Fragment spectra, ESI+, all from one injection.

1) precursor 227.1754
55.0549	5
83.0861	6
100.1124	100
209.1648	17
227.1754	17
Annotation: The ion is C12H23N2O2+. Retention time: 130 s.
Fragment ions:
- 55.0549: C4H7+
- 83.0861: C6H11+
- 100.1124: C6H14N+
- 209.1648: C12H21N2O+ loss of H2O
- 227.1754: C12H23N2O2+ precursor

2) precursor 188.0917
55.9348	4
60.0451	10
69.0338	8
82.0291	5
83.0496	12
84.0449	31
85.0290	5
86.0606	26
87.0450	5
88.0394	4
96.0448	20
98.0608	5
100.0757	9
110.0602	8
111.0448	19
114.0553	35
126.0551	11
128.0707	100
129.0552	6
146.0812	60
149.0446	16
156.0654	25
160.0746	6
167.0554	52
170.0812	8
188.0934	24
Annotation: The ion is C8H14NO4+. Retention time: 131 s.
Fragment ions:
- 60.0451: C2H6NO+
- 69.0338: C4H5O+
- 82.0291: C4H4NO+
- 83.0496: C5H7O+
- 84.0449: C4H6NO+
- 85.0290: C4H5O2+
- 86.0606: C4H8NO+
- 87.0450: C4H7O2+
- 88.0394: C3H6NO2+
- 96.0448: C5H6NO+ loss of C3H8O3
- 98.0608: C5H8NO+ loss of C3H6O3
- 100.0757: C5H10NO+ loss of C3H4O3
- 110.0602: C6H8NO+ loss of C2H6O3
- 111.0448: C6H7O2+ loss of C2H7NO2
- 114.0553: C5H8NO2+ loss of C3H6O2
- 126.0551: C6H8NO2+ loss of C2H6O2
- 128.0707: C6H10NO2+ loss of C2H4O2
- 129.0552: C6H9O3+ loss of C2H5NO
- 146.0812: C6H12NO3+ loss of C2H2O
- 156.0654: C7H10NO3+ loss of CH4O
- 170.0812: C8H12NO3+ loss of H2O
- 188.0934: C8H14NO4+ precursor

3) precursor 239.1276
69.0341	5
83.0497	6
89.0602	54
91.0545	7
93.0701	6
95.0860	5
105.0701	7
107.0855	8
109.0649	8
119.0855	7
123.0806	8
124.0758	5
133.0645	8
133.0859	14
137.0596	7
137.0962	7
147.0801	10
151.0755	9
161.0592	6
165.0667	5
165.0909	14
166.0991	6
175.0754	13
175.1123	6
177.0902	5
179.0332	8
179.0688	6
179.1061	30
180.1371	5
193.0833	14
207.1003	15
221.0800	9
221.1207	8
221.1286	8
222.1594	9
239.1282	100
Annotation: The ion is C13H19O4+. Retention time: 131 s.
Fragment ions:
- 69.0341: C4H5O+
- 83.0497: C5H7O+
- 89.0602: C4H9O2+
- 91.0545: C7H7+
- 93.0701: C7H9+
- 95.0860: C7H11+
- 105.0701: C8H9+
- 107.0855: C8H11+
- 109.0649: C7H9O+
- 119.0855: C9H11+
- 123.0806: C8H11O+
- 133.0645: C9H9O+
- 133.0859: C6H13O3+
- 137.0596: C8H9O2+
- 137.0962: C9H13O+
- 147.0801: C10H11O+ loss of C3H8O3
- 151.0755: C9H11O2+ loss of C4H8O2
- 161.0592: C10H9O2+ loss of C3H10O2
- 165.0909: C10H13O2+ loss of C3H6O2
- 166.0991: C10H14O2+•
- 175.0754: C11H11O2+ loss of C2H8O2
- 175.1123: C12H15O+ loss of CH2O2 + H2O
- 239.1282: C13H19O4+ precursor

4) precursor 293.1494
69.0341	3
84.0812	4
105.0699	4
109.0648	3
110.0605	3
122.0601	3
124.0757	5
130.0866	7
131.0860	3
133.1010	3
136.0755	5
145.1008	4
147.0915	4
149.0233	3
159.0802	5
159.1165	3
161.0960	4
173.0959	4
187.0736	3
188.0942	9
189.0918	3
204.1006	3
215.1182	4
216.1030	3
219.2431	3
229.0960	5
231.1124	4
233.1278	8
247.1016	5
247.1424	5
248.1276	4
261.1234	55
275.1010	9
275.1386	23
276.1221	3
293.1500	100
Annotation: The ion is C15H21N2O4+. Retention time: 132 s.
Fragment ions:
- 69.0341: C4H5O+
- 84.0812: C5H10N+
- 105.0699: C8H9+
- 109.0648: C7H9O+
- 110.0605: C6H8NO+
- 122.0601: C7H8NO+
- 124.0757: C7H10NO+
- 130.0866: C6H12NO2+
- 131.0860: C10H11+
- 133.1010: C10H13+
- 136.0755: C8H10NO+
- 145.1008: C11H13+
- 147.0915: C9H11N2+
- 149.0233: C8H5O3+
- 159.0802: C11H11O+
- 159.1165: C12H15+
- 161.0960: C11H13O+
- 173.0959: C12H13O+
- 188.0942: C11H12N2O+•
- 189.0918: C12H13O2+
- 215.1182: C13H15N2O+ loss of C2H6O3
- 216.1030: C13H14NO2+ loss of C2H7NO2
- 261.1234: C14H17N2O3+ loss of CH4O
- 293.1500: C15H21N2O4+ precursor

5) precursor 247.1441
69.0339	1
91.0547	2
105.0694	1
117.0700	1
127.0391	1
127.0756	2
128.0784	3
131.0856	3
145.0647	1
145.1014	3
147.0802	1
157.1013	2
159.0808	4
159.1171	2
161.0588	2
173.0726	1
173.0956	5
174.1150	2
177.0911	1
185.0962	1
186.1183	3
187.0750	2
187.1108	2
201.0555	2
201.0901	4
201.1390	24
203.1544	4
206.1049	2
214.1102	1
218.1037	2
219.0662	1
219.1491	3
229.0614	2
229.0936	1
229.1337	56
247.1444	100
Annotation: The ion is C14H19N2O2+. Retention time: 136 s.
Fragment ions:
- 131.0856: C10H11+
- 145.1014: C11H13+
- 157.1013: C12H13+ loss of C2H6N2O2
- 159.0808: C11H11O+ loss of C3H8N2O
- 173.0956: C12H13O+ loss of C2H6N2O
- 187.0750: C12H11O2+ loss of C2H8N2
- 201.1390: C13H17N2+ loss of CH2O2
- 203.1544: C13H19N2+ loss of CO2
- 219.1491: C13H19N2O+ loss of CO
- 229.1337: C14H17N2O+ loss of H2O
- 247.1444: C14H19N2O2+ precursor

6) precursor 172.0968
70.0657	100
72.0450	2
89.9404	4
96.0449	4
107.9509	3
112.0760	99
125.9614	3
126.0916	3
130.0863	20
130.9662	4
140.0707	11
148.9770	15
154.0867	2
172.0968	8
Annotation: Likely formula C8H13NO3 ([M+H]+, ion C8H14NO3+). Retention time: 136 s.
Fragment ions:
- 70.0657: C4H8N+
- 112.0760: C6H10NO+ loss of C2H4O2
- 130.0863: C6H12NO2+ loss of C2H2O
- 140.0707: C7H10NO2+ loss of CH4O
- 172.0968: C8H14NO3+ precursor

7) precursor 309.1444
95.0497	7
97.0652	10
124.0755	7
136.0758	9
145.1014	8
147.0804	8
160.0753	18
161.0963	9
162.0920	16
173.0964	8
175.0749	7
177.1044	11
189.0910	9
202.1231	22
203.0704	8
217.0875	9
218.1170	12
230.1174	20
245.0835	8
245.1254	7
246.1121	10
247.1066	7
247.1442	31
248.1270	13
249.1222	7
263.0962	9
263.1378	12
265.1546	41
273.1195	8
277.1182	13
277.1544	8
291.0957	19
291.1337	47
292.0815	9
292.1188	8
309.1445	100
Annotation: The ion is C15H21N2O5+. Retention time: 138 s.
Fragment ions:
- 95.0497: C6H7O+
- 97.0652: C6H9O+
- 124.0755: C7H10NO+
- 136.0758: C8H10NO+
- 145.1014: C11H13+
- 147.0804: C10H11O+
- 160.0753: C10H10NO+
- 161.0963: C11H13O+
- 162.0920: C10H12NO+
- 173.0964: C12H13O+
- 175.0749: C11H11O2+
- 189.0910: C12H13O2+
- 202.1231: C13H16NO+
- 203.0704: C12H11O3+
- 230.1174: C14H16NO2+ loss of CH5NO3
- 247.1442: C14H19N2O2+ loss of CH2O3
- 265.1546: C14H21N2O3+ loss of CO2
- 277.1182: C14H17N2O4+ loss of CH4O
- 291.1337: C15H19N2O4+ loss of H2O
- 292.1188: C15H18NO5+ loss of NH3
- 309.1445: C15H21N2O5+ precursor

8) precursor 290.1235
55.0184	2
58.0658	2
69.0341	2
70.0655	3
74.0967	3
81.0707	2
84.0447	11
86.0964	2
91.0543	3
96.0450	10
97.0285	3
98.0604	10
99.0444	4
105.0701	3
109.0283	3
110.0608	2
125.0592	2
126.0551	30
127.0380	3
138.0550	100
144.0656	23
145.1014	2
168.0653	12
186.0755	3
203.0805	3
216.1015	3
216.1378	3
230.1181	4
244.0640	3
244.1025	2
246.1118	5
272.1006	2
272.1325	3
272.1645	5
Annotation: The ion is C12H20NO7+. Retention time: 139 s.
Chance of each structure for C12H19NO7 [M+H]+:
- 13% C=C(C)C(=O)OC1OC(CO)C(O)C(O)C1NC(C)=O
- 4% CC(=O)N(C(=O)C1CC1)C1C(O)OC(CO)C(O)C1O (in silico)
- 3% C=C(C)C(=O)OCC1OC(O)C(NC(C)=O)C(O)C1O
- 80% something else
Fragment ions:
- 84.0447: C4H6NO+
- 96.0450: C5H6NO+
- 98.0604: C5H8NO+
- 126.0551: C6H8NO2+
- 138.0550: C7H8NO2+
- 144.0656: C6H10NO3+
- 168.0653: C8H10NO3+

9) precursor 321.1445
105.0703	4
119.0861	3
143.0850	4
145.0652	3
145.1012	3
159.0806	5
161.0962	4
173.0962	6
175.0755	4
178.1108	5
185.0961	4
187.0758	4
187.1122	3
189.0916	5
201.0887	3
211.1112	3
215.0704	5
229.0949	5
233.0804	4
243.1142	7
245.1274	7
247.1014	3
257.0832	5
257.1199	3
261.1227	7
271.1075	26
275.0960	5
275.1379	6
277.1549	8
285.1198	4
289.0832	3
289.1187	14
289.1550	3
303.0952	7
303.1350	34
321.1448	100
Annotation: The ion is C16H21N2O5+. Retention time: 140 s.
Fragment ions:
- 105.0703: C8H9+
- 119.0861: C9H11+
- 143.0850: C11H11+
- 145.0652: C10H9O+
- 145.1012: C11H13+
- 159.0806: C11H11O+
- 161.0962: C11H13O+
- 173.0962: C12H13O+
- 175.0755: C11H11O2+
- 178.1108: C10H14N2O+•
- 185.0961: C13H13O+
- 187.0758: C12H11O2+
- 187.1122: C13H15O+
- 189.0916: C12H13O2+
- 215.0704: C13H11O3+
- 229.0949: C10H15NO5+•
- 243.1142: C14H15N2O2+ loss of C2H6O3
- 271.1075: C15H15N2O3+ loss of CH6O2
- 277.1549: C15H21N2O3+ loss of CO2
- 289.1187: C15H17N2O4+ loss of CH4O
- 303.1350: C16H19N2O4+ loss of H2O
- 321.1448: C16H21N2O5+ precursor

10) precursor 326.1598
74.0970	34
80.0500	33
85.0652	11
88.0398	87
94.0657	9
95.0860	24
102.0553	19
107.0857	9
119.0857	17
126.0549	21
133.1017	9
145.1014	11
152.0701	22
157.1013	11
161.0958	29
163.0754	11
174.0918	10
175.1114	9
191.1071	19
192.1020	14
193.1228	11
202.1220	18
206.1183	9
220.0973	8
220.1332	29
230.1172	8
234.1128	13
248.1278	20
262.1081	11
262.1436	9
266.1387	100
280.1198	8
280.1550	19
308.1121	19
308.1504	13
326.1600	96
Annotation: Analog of 3-Pyrrolidineacetic acid, 2-carboxy-4-[(1Z,3E,5R)-5-carboxy-1-methyl-1,3-hexadien-1-yl]-, (2S,3S,4S)- (CC(=CC=CC(C)C(=O)O)C1CNC(C(=O)O)C1CC(=O)O); mass difference +14.0157, +CH2. 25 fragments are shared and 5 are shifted. Formula C16H23NO6, [M+H]+. The link is tentative. Retention time: 141 s.
Fragment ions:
- 80.0500: C5H6N+
- 85.0652: C5H9O+
- 88.0398: C3H6NO2+
- 94.0657: C6H8N+
- 95.0860: C7H11+
- 102.0553: C4H8NO2+
- 107.0857: C8H11+
- 119.0857: C9H11+
- 126.0549: C6H8NO2+
- 133.1017: C10H13+
- 145.1014: C11H13+
- 152.0701: C8H10NO2+
- 157.1013: C12H13+
- 161.0958: C11H13O+
- 174.0918: C11H12NO+
- 175.1114: C12H15O+
- 191.1071: C12H15O2+
- 192.1020: C11H14NO2+
- 193.1228: C12H17O2+
- 206.1183: C12H16NO2+
- 220.1332: C13H18NO2+
- 230.1172: C14H16NO2+ loss of C2H8O4
- 248.1278: C14H18NO3+ loss of C2H6O3
- 262.1436: C15H20NO3+ loss of CH2O2 + H2O
- 266.1387: C14H20NO4+ loss of C2H4O2
- 280.1550: C15H22NO4+ loss of CH2O2
- 308.1504: C16H22NO5+ loss of H2O
- 326.1600: C16H24NO6+ precursor

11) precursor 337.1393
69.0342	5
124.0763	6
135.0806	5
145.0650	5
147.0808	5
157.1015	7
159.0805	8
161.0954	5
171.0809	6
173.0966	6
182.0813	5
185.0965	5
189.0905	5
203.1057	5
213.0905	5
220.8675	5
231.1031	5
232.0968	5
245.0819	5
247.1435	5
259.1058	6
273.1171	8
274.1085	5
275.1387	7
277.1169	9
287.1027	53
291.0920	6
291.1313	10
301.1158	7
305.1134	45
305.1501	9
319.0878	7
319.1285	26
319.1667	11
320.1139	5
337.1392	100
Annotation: The ion is C16H21N2O6+. Retention time: 141 s.
Fragment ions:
- 69.0342: C4H5O+
- 124.0763: C7H10NO+
- 135.0806: C9H11O+
- 145.0650: C10H9O+
- 147.0808: C10H11O+
- 157.1015: C12H13+
- 159.0805: C11H11O+
- 171.0809: C12H11O+
- 173.0966: C12H13O+
- 182.0813: C9H12NO3+
- 185.0965: C13H13O+
- 189.0905: C12H13O2+
- 231.1031: C14H15O3+
- 232.0968: C13H14NO3+
- 245.0819: C14H13O4+ loss of C2H8N2O2
- 259.1058: C11H17NO6+•
- 274.1085: C15H16NO4+ loss of CH5NO2
- 287.1027: C15H15N2O4+ loss of CH6O2
- 305.1134: C15H17N2O5+ loss of CH4O
- 320.1139: C16H18NO6+ loss of NH3
- 337.1392: C16H21N2O6+ precursor

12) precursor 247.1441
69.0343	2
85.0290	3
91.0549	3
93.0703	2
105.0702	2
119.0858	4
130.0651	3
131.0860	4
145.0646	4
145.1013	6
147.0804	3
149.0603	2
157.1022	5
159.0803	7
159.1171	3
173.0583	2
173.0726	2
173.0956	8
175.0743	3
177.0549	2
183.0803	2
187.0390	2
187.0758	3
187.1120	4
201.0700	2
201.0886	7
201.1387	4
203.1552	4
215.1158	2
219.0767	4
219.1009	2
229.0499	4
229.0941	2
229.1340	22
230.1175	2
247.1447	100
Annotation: The ion is C14H19N2O2+. Retention time: 141 s.
Fragment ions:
- 69.0343: C4H5O+
- 85.0290: C4H5O2+
- 91.0549: C7H7+
- 93.0703: C7H9+
- 105.0702: C8H9+
- 119.0858: C9H11+
- 130.0651: C9H8N+
- 131.0860: C10H11+
- 145.0646: C10H9O+
- 145.1013: C11H13+
- 147.0804: C10H11O+
- 149.0603: C9H9O2+ loss of C5H10N2
- 157.1022: C12H13+ loss of C2H6N2O2
- 159.0803: C11H11O+ loss of C3H8N2O
- 159.1171: C12H15+ loss of C2H4N2O2
- 173.0956: C12H13O+ loss of C2H6N2O
- 183.0803: C13H11O+ loss of CH8N2O
- 187.0758: C12H11O2+ loss of C2H8N2
- 187.1120: C13H15O+ loss of CH4N2O
- 201.1387: C13H17N2+ loss of CH2O2
- 203.1552: C13H19N2+ loss of CO2
- 229.1340: C14H17N2O+ loss of H2O
- 230.1175: C14H16NO2+ loss of NH3
- 247.1447: C14H19N2O2+ precursor

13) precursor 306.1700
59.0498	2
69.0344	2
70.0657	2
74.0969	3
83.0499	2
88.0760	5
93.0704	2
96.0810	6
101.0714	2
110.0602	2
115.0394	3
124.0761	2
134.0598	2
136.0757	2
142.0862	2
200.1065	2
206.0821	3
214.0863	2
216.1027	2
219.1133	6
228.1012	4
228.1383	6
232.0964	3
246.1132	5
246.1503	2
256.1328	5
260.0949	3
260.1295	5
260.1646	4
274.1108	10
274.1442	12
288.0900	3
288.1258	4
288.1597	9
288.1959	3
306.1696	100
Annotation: The ion is C17H24NO4+. Retention time: 143 s.
Chance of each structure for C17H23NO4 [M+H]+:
- 13% COC1CC=C2CCN3CCCC4(O)COC(=O)C=C4C23C1
- 11% COC1CC=C2CCN3CCCC4(CO)OC(=O)C=C4C23C1
- 76% something else
Fragment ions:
- 59.0498: C3H7O+
- 69.0344: C4H5O+
- 70.0657: C4H8N+
- 74.0969: C4H12N+
- 83.0499: C5H7O+
- 88.0760: C4H10NO+
- 93.0704: C7H9+
- 96.0810: C6H10N+
- 110.0602: C6H8NO+
- 115.0394: C5H7O3+
- 124.0761: C7H10NO+
- 134.0598: C8H8NO+
- 136.0757: C8H10NO+
- 142.0862: C7H12NO2+
- 206.0821: C11H12NO3+
- 216.1027: C13H14NO2+ loss of C4H10O2
- 228.1383: C15H18NO+ loss of C2H6O3
- 246.1132: C14H16NO3+ loss of C3H8O
- 246.1503: C15H20NO2+ loss of C2H4O2
- 260.1295: C15H18NO3+ loss of C2H6O
- 260.1646: C16H22NO2+ loss of CH2O2
- 274.1442: C16H20NO3+ loss of CH4O
- 288.1597: C17H22NO3+ loss of H2O
- 306.1696: C17H24NO4+ precursor

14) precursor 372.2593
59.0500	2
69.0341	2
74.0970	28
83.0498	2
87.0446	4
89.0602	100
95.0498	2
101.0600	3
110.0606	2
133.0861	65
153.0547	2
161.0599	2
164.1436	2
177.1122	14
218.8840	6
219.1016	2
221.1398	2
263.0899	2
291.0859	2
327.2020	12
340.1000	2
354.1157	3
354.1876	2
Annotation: The ion is C16H38NO8+. Retention time: 147 s.
Fragment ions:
- 87.0446: C4H7O2+
- 89.0602: C4H9O2+
- 133.0861: C6H13O3+
- 177.1122: C8H17O4+
- 327.2020: C14H31O8+ loss of C2H7N

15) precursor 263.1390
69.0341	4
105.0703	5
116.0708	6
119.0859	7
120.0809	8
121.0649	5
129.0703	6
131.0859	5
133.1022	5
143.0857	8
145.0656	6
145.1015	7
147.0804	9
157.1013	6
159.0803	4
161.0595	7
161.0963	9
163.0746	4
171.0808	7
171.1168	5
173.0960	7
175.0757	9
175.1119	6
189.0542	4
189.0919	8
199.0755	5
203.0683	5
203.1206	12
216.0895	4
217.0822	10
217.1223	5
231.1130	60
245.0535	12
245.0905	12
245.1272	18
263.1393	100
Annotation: The ion is C14H19N2O3+. Retention time: 148 s.
Fragment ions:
- 69.0341: C4H5O+
- 105.0703: C8H9+
- 116.0708: C5H10NO2+
- 119.0859: C9H11+
- 120.0809: C8H10N+
- 121.0649: C8H9O+
- 129.0703: C10H9+
- 131.0859: C10H11+
- 133.1022: C10H13+
- 143.0857: C11H11+
- 145.0656: C10H9O+
- 145.1015: C11H13+
- 147.0804: C10H11O+
- 157.1013: C12H13+
- 159.0803: C11H11O+
- 161.0595: C10H9O2+
- 161.0963: C11H13O+
- 171.0808: C12H11O+ loss of C2H8N2O2
- 171.1168: C13H15+ loss of CH4N2O3
- 173.0960: C12H13O+ loss of C2H6N2O2
- 175.0757: C11H11O2+ loss of C3H8N2O
- 175.1119: C12H15O+ loss of C2H4N2O2
- 189.0542: C11H9O3+ loss of C3H10N2
- 189.0919: C12H13O2+ loss of C2H6N2O
- 199.0755: C13H11O2+ loss of CH8N2O
- 231.1130: C13H15N2O2+ loss of CH4O
- 263.1393: C14H19N2O3+ precursor

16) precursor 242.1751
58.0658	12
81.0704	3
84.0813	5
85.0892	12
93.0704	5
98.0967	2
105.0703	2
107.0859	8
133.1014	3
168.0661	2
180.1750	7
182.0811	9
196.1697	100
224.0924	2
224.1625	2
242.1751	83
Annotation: Likely formula C13H23NO3 ([M+H]+, ion C13H24NO3+). Retention time: 154 s.
Fragment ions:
- 58.0658: C3H8N+
- 84.0813: C5H10N+
- 93.0704: C7H9+
- 107.0859: C8H11+
- 180.1750: C12H22N+ loss of CH2O3
- 196.1697: C12H22NO+ loss of CH2O2
- 242.1751: C13H24NO3+ precursor

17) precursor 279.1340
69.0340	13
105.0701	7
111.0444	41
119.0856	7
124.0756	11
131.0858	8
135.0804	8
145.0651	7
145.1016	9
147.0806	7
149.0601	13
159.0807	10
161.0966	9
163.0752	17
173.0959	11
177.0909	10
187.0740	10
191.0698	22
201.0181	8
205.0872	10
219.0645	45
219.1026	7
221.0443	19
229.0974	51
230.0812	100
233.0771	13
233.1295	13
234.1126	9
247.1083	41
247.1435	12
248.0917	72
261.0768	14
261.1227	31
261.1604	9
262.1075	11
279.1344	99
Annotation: Best ion formula, uncertain: C14H19N2O4+. Retention time: 157 s.
Fragment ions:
- 69.0340: C4H5O+
- 105.0701: C8H9+
- 111.0444: C6H7O2+
- 119.0856: C9H11+
- 124.0756: C7H10NO+
- 131.0858: C10H11+
- 135.0804: C9H11O+
- 145.0651: C10H9O+
- 145.1016: C11H13+
- 147.0806: C10H11O+
- 149.0601: C9H9O2+
- 159.0807: C11H11O+
- 161.0966: C11H13O+
- 163.0752: C10H11O2+
- 173.0959: C12H13O+
- 177.0909: C11H13O2+
- 191.0698: C11H11O3+ loss of C3H8N2O
- 205.0872: C12H13O3+ loss of C2H6N2O
- 219.1026: C13H15O3+ loss of CH4N2O
- 229.0974: C13H13N2O2+ loss of CH6O2
- 230.0812: C13H12NO3+ loss of CH7NO
- 233.1295: C13H17N2O2+ loss of CH2O2
- 234.1126: C13H16NO3+ loss of CH3NO
- 247.1083: C13H15N2O3+ loss of CH4O
- 248.0917: C13H14NO4+ loss of CH5N
- 262.1075: C14H16NO4+ loss of NH3
- 279.1344: C14H19N2O4+ precursor

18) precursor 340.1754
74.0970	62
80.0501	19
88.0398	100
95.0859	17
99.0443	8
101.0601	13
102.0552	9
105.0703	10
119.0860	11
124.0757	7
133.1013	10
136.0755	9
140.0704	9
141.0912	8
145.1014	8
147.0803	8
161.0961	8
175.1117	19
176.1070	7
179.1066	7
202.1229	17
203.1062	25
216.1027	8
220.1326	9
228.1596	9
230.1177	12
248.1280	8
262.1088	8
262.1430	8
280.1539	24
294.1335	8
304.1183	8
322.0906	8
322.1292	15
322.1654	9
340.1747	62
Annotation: The ion is C17H26NO6+. Retention time: 157 s.
Fragment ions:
- 74.0970: C4H12N+
- 80.0501: C5H6N+
- 88.0398: C3H6NO2+
- 95.0859: C7H11+
- 99.0443: C5H7O2+
- 101.0601: C5H9O2+
- 102.0552: C4H8NO2+
- 105.0703: C8H9+
- 119.0860: C9H11+
- 124.0757: C7H10NO+
- 133.1013: C10H13+
- 136.0755: C8H10NO+
- 140.0704: C7H10NO2+
- 141.0912: C8H13O2+
- 145.1014: C11H13+
- 147.0803: C10H11O+
- 161.0961: C11H13O+
- 175.1117: C12H15O+
- 176.1070: C11H14NO+
- 179.1066: C11H15O2+
- 202.1229: C13H16NO+
- 203.1062: C13H15O2+
- 228.1596: C12H22NO3+
- 230.1177: C14H16NO2+
- 248.1280: C14H18NO3+ loss of C3H8O3
- 262.1088: C14H16NO4+ loss of C3H10O2
- 294.1335: C15H20NO5+ loss of C2H6O
- 322.1654: C17H24NO5+ loss of H2O
- 340.1747: C17H26NO6+ precursor

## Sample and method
Source given for the study: environmental samples
Mass spectrometer: Q Exactive HF
Preparation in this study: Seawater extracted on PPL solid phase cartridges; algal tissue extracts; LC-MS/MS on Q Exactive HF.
Run details: material: seawater dissolved organic matter; water position: Mid_water; setting: kelp forest site 1; extract: PPL solid phase extraction
Data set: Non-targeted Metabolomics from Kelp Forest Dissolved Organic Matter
Tags: Dissolved Organic Matter, DOM, Metabolomics, Kelp, Algae
